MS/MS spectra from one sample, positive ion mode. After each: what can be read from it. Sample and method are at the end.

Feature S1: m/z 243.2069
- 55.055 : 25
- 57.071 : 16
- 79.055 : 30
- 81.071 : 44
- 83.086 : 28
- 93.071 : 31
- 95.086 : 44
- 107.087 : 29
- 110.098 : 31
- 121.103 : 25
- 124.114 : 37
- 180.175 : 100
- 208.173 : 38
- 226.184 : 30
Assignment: C13H27N2O2+; most likely C13H23NO2 as [M+NH4]+. No structure assigned. RT 4.0 min.
Ranked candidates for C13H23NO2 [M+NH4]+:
  12-cyanododecanoic acid, N#CCCCCCCCCCCCC(=O)O (0.32)
  not listed (0.68)
Assigned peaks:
  55.055 C4H7+
  57.071 C4H9+
  79.055 C6H7+
  81.071 C6H9+
  83.086 C6H11+
  93.071 C7H9+
  95.086 C7H11+
  107.087 C8H11+
  110.098 C7H12N+
  121.103 C9H13+
  180.175 C12H22N+ (loss of CH5NO2)

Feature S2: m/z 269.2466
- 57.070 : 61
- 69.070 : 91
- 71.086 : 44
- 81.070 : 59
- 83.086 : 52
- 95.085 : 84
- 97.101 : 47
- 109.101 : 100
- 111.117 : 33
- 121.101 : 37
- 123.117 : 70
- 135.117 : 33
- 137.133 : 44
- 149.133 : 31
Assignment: Composition C17H33O2+; not identified further. RT 5.4 min.
Assigned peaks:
  57.070 C4H9+
  69.070 C5H9+
  71.086 C5H11+
  81.070 C6H9+
  83.086 C6H11+
  95.085 C7H11+
  97.101 C7H13+
  109.101 C8H13+
  111.117 C8H15+
  121.101 C9H13+
  123.117 C9H15+
  135.117 C10H15+
  137.133 C10H17+

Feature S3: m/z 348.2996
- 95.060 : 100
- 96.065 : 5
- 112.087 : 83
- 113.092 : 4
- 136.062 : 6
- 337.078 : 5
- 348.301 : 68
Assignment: C21H38N3O+; most likely C21H37N3O as [M+H]+. No structure assigned. Likely class: Fatty Acyls. RT 4.9 min.
Assigned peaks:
  95.060 C5H7N2+
  112.087 C5H10N3+
  348.301 precursor

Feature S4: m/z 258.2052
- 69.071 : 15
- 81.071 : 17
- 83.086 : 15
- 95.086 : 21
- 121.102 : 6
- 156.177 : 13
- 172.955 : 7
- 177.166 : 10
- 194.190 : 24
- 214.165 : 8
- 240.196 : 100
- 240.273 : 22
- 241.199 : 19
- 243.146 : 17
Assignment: C14H28NO3+; most likely C14H27NO3 as [M+H]+. No structure assigned. RT 4.1 min.
Ranked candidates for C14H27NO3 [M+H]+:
  14-amino-14-oxotetradecanoic acid, NC(=O)CCCCCCCCCCCCC(=O)O (in silico) (0.16)
  not listed (0.84)
Assigned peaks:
  69.071 C5H9+
  81.071 C6H9+
  83.086 C6H11+
  95.086 C7H11+
  121.102 C9H13+
  194.190 C13H24N+ (loss of CH2O2 + H2O)
  240.196 C14H26NO2+ (loss of H2O)

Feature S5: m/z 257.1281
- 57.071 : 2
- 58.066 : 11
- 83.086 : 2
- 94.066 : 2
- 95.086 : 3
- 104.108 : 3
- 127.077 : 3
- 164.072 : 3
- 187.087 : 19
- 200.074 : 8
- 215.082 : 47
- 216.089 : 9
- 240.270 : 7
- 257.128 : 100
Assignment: Composition C15H17N2O2+; not identified further. RT 4.5 min.
Assigned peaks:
  57.071 C4H9+
  58.066 C3H8N+
  83.086 C6H11+
  94.066 C6H8N+
  95.086 C7H11+
  127.077 C7H11O2+
  187.087 C11H11N2O+ (loss of C4H6O)
  215.082 C12H11N2O2+ (loss of C3H6)
  257.128 precursor

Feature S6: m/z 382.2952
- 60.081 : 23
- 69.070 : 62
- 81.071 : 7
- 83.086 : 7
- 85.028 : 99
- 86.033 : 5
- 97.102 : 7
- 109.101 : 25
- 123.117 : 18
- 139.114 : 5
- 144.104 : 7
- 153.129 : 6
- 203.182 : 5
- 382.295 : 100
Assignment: Composition C22H40NO4+; not identified further. RT 4.7 min.
Assigned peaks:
  60.081 C3H10N+
  69.070 C5H9+
  81.071 C6H9+
  83.086 C6H11+
  85.028 C4H5O2+
  97.102 C7H13+
  109.101 C8H13+
  123.117 C9H15+
  382.295 precursor

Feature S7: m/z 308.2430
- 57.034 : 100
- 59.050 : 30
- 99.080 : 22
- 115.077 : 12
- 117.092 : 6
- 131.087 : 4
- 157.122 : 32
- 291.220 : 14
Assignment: C15H34NO5+; most likely C15H30O5 as [M+NH4]+. No structure assigned. RT 3.8 min.
Ranked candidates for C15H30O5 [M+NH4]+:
  C=CCOCC(C)OCC(C)OCC(C)OCC(C)O (0.44)
  2-[2-[2-(2-prop-2-enoxypropoxy)propoxy]propoxy]propan-1-ol, C=CCOC(C)COC(C)COC(C)COC(C)CO (0.09)
  CC1COC(C)COC(C)COC(C)COC(C)CO1 (in silico) (0.03)
  not listed (0.44)
Assigned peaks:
  57.034 C3H5O+
  59.050 C3H7O+
  99.080 C6H11O+
  117.092 C6H13O2+
  131.087 C10H11+
  157.122 C9H17O2+

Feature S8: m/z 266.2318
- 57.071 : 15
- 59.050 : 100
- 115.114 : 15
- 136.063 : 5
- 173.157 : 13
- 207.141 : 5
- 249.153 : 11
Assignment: Composition C13H32NO4+; not identified further. Another ion of the same compound would help confirm this. RT 4.1 min.
Assigned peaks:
  57.071 C4H9+
  59.050 C3H7O+

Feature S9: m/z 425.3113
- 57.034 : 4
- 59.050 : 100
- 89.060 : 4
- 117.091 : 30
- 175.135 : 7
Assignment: PPG (7), C21H44O8, [M+H]+, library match (level 2). SMILES CC(O)COC(C)COC(C)COC(C)COC(C)COC(C)COC(C)CO Isomers are not excluded. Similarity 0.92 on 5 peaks. RT 3.7 min.
Assigned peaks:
  57.034 C3H5O+
  59.050 C3H7O+
  117.091 C6H13O2+

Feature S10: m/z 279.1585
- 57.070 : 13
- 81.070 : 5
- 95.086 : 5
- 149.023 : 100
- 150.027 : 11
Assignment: Level 2: Dibutyl phthalate | C16H22O4 | [M+H]+ | CCCCOC(=O)c1ccccc1C(=O)OCCCC Could also be Diisobutyl phthalate (CC(C)COC(=O)c1ccccc1C(=O)OCC(C)C). RT 5.4 min.
Assigned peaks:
  57.070 C4H9+
  81.070 C6H9+
  95.086 C7H11+
  149.023 C8H5O3+

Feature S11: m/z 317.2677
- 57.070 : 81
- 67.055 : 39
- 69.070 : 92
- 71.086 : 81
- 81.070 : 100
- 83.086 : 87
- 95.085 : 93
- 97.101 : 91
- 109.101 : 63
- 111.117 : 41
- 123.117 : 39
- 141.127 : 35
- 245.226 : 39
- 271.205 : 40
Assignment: Composition C18H37O4+; not identified further. RT 5.1 min.
Assigned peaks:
  57.070 C4H9+
  67.055 C5H7+
  69.070 C5H9+
  71.086 C5H11+
  81.070 C6H9+
  83.086 C6H11+
  95.085 C7H11+
  97.101 C7H13+
  109.101 C8H13+
  111.117 C8H15+
  123.117 C9H15+
  141.127 C9H17O+
  245.226 C18H29+ (loss of H8O4)

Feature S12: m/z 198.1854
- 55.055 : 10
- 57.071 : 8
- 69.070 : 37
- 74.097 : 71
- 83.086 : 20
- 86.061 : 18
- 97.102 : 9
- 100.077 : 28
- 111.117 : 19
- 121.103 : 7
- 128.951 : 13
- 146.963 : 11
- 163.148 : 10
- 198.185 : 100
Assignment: C12H24NO+; most likely C12H23NO as [M+H]+. No structure assigned. RT 4.9 min.
Assigned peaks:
  55.055 C4H7+
  57.071 C4H9+
  69.070 C5H9+
  74.097 C4H12N+
  83.086 C6H11+
  86.061 C4H8NO+
  97.102 C7H13+
  100.077 C5H10NO+ (loss of C7H14)
  111.117 C8H15+ (loss of C4H9NO)
  163.148 C12H19+ (loss of H2O + NH3)
  198.185 precursor

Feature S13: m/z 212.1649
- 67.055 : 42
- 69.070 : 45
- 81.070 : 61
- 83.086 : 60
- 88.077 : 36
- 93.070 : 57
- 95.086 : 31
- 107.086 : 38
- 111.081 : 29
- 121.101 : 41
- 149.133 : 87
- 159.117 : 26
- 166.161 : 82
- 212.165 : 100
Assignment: Composition C12H22NO2+; not identified further. RT 3.4 min.
Ranked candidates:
  azacyclotridecane-2,13-dione, O=C1CCCCCCCCCCC(=O)N1 as [M+H]+ (0.16)
  12-amino-12-oxododecanoic acid, NC(=O)CCCCCCCCCCC(=O)O as [M+H-H2O]+ (in silico) (0.09)
  not listed (0.75)
Assigned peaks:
  67.055 C5H7+
  69.070 C5H9+
  81.070 C6H9+
  83.086 C6H11+
  88.077 C4H10NO+
  93.070 C7H9+
  95.086 C7H11+
  107.086 C8H11+
  111.081 C7H11O+
  121.101 C9H13+ (loss of C3H9NO2)
  149.133 C11H17+ (loss of CH5NO2)
  159.117 C12H15+ (loss of 2 H2O + NH3)
  212.165 precursor

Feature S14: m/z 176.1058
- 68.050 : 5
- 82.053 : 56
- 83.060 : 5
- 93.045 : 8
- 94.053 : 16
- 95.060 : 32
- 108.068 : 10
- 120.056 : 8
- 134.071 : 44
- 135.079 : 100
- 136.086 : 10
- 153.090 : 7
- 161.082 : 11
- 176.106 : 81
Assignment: Composition C9H15NNaO+; not identified further. Another ion of the same compound would help confirm this. RT 6.8 min.
Assigned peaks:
  68.050 C4H6N+
  176.106 precursor

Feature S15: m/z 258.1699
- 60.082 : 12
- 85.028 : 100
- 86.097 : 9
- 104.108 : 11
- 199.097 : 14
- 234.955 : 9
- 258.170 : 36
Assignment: Level 3: CAR 6:1 | C13H23NO4 | [M+H]+. RT 2.0 min.
Assigned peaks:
  60.082 C3H10N+
  85.028 C4H5O2+
  86.097 C5H12N+
  104.108 C5H14NO+
  199.097 C10H15O4+ (loss of C3H9N)
  258.170 precursor

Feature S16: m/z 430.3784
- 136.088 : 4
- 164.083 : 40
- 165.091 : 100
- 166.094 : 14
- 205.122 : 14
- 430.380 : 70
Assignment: [M]+ of C29H50O2. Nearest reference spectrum alpha-Tocopherol, Cc1c(C)c2c(c(C)c1O)CCC(C)(CCCC(C)CCCC(C)CCCC(C)C)O2; the fit is partial, so an isomer is as likely. Chain, branch and double-bond positions are not determined. Belongs to Prenol lipids. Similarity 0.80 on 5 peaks. RT 7.0 min.
Assigned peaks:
  165.091 C10H13O2+
  205.122 C13H17O2+
  430.380 precursor

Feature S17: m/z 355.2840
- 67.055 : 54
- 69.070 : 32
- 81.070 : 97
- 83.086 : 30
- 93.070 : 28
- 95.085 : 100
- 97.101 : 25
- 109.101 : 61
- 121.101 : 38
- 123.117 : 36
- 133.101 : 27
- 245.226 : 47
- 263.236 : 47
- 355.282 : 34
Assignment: C21H39O4+; most likely C21H38O4 as [M+H]+. No structure assigned. RT 5.6 min.
Assigned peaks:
  67.055 C5H7+
  69.070 C5H9+
  81.070 C6H9+
  83.086 C6H11+
  93.070 C7H9+
  95.085 C7H11+
  97.101 C7H13+
  109.101 C8H13+
  121.101 C9H13+
  123.117 C9H15+
  133.101 C10H13+
  245.226 C18H29+
  263.236 C18H31O+ (loss of C3H8O3)
  355.282 precursor

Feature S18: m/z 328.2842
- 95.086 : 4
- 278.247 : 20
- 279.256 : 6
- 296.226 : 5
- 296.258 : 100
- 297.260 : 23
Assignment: C19H38NO3+; most likely C19H37NO3 as [M+H]+. No structure assigned. RT 4.2 min.
Assigned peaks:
  95.086 C7H11+
  278.247 C18H32NO+ (loss of CH6O2)
  296.258 C18H34NO2+ (loss of CH4O)

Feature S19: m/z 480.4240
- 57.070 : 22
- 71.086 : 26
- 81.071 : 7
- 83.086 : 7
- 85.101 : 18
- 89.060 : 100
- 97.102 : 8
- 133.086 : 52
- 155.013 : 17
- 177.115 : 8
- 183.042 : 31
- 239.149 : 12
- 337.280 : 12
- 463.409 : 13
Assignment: C26H58NO6+; most likely C26H54O6 as [M+NH4]+. No structure assigned. Likely class: Organooxygen compounds. RT 6.0 min.
Ranked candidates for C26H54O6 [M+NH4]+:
  2-[2-[2-[2-(2-hexadecoxyethoxy)ethoxy]ethoxy]ethoxy]ethanol, CCCCCCCCCCCCCCCCOCCOCCOCCOCCOCCO (0.48)
  not listed (0.52)
Assigned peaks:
  57.070 C4H9+
  71.086 C5H11+
  81.071 C6H9+
  83.086 C6H11+
  85.101 C6H13+
  97.102 C7H13+
  239.149 C10H23O6+

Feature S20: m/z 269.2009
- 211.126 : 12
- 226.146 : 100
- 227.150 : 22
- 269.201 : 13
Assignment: C18H25N2+; most likely C18H24N2 as [M+H]+. No structure assigned. RT 3.5 min.
Ranked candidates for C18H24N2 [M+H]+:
  4-N-phenyl-1-N,4-N-di(propan-2-yl)benzene-1,4-diamine, CC(C)Nc1ccc(N(c2ccccc2)C(C)C)cc1 (0.22)
  N-propan-2-yl-4-[4-(propan-2-ylamino)phenyl]aniline, CC(C)Nc1ccc(-c2ccc(NC(C)C)cc2)cc1 (0.03)
  not listed (0.75)

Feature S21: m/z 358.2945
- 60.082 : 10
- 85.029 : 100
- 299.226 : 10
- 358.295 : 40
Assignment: Composition C20H40NO4+; not identified further. Likely class: Fatty Acyls. RT 4.8 min.
Assigned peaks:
  60.082 C3H10N+
  85.029 C4H5O2+
  358.295 precursor

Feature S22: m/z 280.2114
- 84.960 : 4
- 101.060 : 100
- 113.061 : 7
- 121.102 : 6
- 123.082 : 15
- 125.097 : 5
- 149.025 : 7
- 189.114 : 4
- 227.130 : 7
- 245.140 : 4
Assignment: C13H30NO5+; most likely C13H26O5 as [M+NH4]+. No structure assigned. RT 2.7 min.
Assigned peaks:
  101.060 C5H9O2+
  113.061 C6H9O2+
  121.102 C9H13+
  123.082 C8H11O+
  125.097 C8H13O+

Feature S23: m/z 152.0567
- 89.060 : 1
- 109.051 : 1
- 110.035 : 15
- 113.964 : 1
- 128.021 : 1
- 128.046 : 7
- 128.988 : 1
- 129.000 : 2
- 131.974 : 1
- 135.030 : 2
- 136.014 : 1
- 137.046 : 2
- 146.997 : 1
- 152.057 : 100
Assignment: Composition C5H6N5O+; not identified further. RT 0.5 min.
Assigned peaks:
  109.051 C4H5N4+ (loss of HNCO)
  110.035 C4H4N3O+ (loss of CH2N2)
  135.030 C5H3N4O+ (loss of NH3)
  152.057 precursor

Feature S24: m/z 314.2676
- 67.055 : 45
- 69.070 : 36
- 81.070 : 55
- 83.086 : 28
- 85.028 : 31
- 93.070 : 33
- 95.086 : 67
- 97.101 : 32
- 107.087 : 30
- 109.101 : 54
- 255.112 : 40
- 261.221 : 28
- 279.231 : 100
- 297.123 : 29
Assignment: Composition C18H36NO3+; not identified further. RT 3.6 min.
Assigned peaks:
  67.055 C5H7+
  69.070 C5H9+
  81.070 C6H9+
  83.086 C6H11+
  85.028 C4H5O2+
  93.070 C7H9+
  95.086 C7H11+
  97.101 C7H13+
  109.101 C8H13+
  261.221 C18H29O+ (loss of 2 H2O + NH3)
  279.231 C18H31O2+ (loss of H2O + NH3)

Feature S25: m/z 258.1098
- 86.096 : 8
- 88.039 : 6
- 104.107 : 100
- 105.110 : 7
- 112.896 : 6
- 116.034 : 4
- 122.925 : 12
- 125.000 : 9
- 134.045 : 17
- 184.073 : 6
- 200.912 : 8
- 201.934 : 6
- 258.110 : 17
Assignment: Composition C8H21NO6P+; not identified further. Likely class: Glycerophospholipids. RT 0.3 min.
Assigned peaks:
  86.096 C5H12N+
  88.039 C3H6NO2+
  104.107 C5H14NO+
  116.034 C4H6NO3+
  125.000 C2H6O4P+
  184.073 C5H15NO4P+ (loss of C3H6O2)
  258.110 precursor

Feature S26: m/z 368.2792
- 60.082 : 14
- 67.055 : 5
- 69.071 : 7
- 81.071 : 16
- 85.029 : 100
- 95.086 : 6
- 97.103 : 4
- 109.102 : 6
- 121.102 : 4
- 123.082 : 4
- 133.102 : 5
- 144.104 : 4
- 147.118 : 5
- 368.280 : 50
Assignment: Composition C21H38NO4+; not identified further. Likely class: Fatty Acyls. RT 4.7 min.
Assigned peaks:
  60.082 C3H10N+
  67.055 C5H7+
  69.071 C5H9+
  81.071 C6H9+
  85.029 C4H5O2+
  95.086 C7H11+
  109.102 C8H13+
  121.102 C9H13+
  123.082 C8H11O+
  133.102 C10H13+
  368.280 precursor

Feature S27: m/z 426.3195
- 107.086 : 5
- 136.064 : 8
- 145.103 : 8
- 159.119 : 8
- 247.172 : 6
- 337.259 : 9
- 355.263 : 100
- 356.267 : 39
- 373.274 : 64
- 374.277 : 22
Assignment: [M+NH4]+, C24H40O5, CC(CCC(=O)O)C1CCC2C3C(O)CC4CC(O)CCC4(C)C3CC(O)C12C, cholic acid [level 2]. RT 4.3 min.
Assigned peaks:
  107.086 C8H11+
  355.263 C24H35O2+ (loss of H9NO3)
  373.274 C24H37O3+ (loss of 2 H2O + NH3)

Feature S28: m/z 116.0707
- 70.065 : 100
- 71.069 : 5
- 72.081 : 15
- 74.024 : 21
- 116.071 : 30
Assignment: Composition C5H10NO2+; not identified further. Possibly formed in the source. RT 0.5 min.
Assigned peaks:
  70.065 C4H8N+ (loss of CH2O2)
  72.081 C4H10N+ (loss of CO2)
  74.024 C2H4NO2+ (loss of C3H6)
  116.071 precursor

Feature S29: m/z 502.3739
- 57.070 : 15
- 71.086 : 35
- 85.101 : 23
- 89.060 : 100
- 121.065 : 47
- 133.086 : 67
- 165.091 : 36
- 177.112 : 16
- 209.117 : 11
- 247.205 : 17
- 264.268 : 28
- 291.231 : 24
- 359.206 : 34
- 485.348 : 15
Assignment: Composition C27H52NO7+; not identified further. RT 5.5 min.
Assigned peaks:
  57.070 C4H9+
  71.086 C5H11+
  85.101 C6H13+
  121.065 C8H9O+
  165.091 C10H13O2+
  209.117 C12H17O3+
  247.205 C17H27O+
  264.268 C18H34N+
  359.206 C18H31O7+
  485.348 C27H49O7+ (loss of NH3)

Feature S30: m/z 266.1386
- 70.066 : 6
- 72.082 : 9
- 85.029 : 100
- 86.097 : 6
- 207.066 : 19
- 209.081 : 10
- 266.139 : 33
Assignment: Composition C14H20NO4+; not identified further. RT 1.8 min.
Assigned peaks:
  70.066 C4H8N+
  72.082 C4H10N+
  85.029 C4H5O2+
  86.097 C5H12N+
  207.066 C11H11O4+ (loss of C3H9N)
  209.081 C11H13O4+ (loss of C3H7N)
  266.139 precursor

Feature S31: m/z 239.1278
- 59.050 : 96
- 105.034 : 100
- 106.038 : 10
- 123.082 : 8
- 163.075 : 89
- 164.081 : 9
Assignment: C13H19O4+; most likely C13H18O4 as [M+H]+. No structure assigned. RT 3.8 min.
Ranked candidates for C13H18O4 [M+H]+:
  2-[2-(2-methoxyethoxy)ethoxy]-1-phenylethanone, COCCOCCOCC(=O)c1ccccc1 (0.14)
  1-(2-hydroxypropoxy)propan-2-yl benzoate, CC(O)COCC(C)OC(=O)c1ccccc1 (0.09)
  not listed (0.77)
Assigned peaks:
  59.050 C3H7O+
  105.034 C7H5O+
  163.075 C10H11O2+ (loss of C3H8O2)

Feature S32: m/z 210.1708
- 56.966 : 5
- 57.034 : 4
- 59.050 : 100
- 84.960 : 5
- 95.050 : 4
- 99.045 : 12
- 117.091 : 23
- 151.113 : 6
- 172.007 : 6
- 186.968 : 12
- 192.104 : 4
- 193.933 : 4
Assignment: C9H24NO4+; most likely C9H20O4 as [M+NH4]+. No structure assigned. RT 1.9 min.
Ranked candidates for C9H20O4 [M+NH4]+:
  1-[2-(2-hydroxypropoxy)propoxy]propan-2-ol, CC(O)COCC(C)OCC(C)O (0.14)
  3-[3-(3-hydroxypropoxy)propoxy]propan-1-ol, OCCCOCCCOCCCO (0.12)
  2-[2-(2-hydroxypropoxy)propoxy]propan-1-ol, CC(O)COC(C)COC(C)CO (0.07)
  not listed (0.67)
Assigned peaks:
  57.034 C3H5O+
  59.050 C3H7O+
  95.050 C6H7O+
  99.045 C5H7O2+
  117.091 C6H13O2+ (loss of C3H11NO2)

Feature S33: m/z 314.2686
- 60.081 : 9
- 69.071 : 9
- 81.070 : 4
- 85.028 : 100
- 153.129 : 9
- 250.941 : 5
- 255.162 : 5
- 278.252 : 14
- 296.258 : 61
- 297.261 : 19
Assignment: Composition C18H36NO3+; not identified further. RT 3.9 min.
Assigned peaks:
  60.081 C3H10N+
  69.071 C5H9+
  81.070 C6H9+
  85.028 C4H5O2+
  296.258 C18H34NO2+ (loss of H2O)

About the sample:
Species: Mus musculus
Instrument: Q-Exactive
Preparation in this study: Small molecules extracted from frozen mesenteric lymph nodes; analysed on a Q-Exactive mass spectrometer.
Genotype: LDLR knockout
Material: mesenteric lymph node
Time: 4 weeks
Medium: high-fat diet
Latitude and longitude as deposited: 32.84 N, 117.26 W
Treatment: room air control
Title: Mouse Mesenteric Lymph Node Metabolites
Repository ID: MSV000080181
